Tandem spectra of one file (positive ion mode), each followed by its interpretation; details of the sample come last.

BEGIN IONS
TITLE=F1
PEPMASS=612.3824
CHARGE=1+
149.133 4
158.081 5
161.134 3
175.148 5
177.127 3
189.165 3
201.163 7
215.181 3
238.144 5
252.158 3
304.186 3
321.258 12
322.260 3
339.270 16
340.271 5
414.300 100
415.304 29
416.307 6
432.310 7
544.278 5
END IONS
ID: Peaks explained: 414.300 C26H40NO3+, 339.270 C24H35O+, 201.163 C15H21+. Ion C32H54NO10+, likely [M+H]+ of C32H53NO10; structure open. Likely class: Steroids and steroid derivatives. Estimated probability 0.94. RT = 4.8 min.
Ranked candidates for C32H53NO10 [M+H]+: CC(CCC(=O)NCC(=O)O)C1CCC2C3C(O)CC4CC(OC5OC(CO)C(O)C(O)C5O)CCC4(C)C3CCC12C (in silico) (11%); CC(CCC(=O)NCC(=O)O)C1CCC2C3CCC4CC(OC5OC(CO)C(O)C(O)C5O)CCC4(C)C3CC(O)C12C (6%); not listed (83%)

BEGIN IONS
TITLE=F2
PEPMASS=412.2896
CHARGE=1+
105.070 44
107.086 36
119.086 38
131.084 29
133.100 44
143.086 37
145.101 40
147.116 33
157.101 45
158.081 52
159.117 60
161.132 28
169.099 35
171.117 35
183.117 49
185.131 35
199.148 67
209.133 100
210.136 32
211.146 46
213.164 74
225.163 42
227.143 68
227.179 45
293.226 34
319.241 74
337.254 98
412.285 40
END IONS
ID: Main product ions: 337.254 C24H33O+, 319.241 C24H31+, 209.133 C16H17+. Composition C26H38NO3+; not identified further. Likely class: Steroids and steroid derivatives. May be an in-source fragment. Estimated probability 0.99. RT = 4.8 min

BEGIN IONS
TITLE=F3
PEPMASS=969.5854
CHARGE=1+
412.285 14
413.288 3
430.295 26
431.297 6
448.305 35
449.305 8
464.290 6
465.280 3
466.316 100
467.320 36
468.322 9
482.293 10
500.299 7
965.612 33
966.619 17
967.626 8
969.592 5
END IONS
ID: Composition C52H86KN2O12+; not identified further. Another ion of the same compound would help confirm this. Estimated probability 0.94. RT = 4.8 min

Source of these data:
Organism: Homo sapiens
MS platform: maXis
Preparation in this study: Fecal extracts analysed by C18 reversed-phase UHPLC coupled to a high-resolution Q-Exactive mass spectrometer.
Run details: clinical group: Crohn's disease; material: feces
Title: IBD Severity Part 2 Human Samples
Keywords: Human, IBD, Fecal, Serum
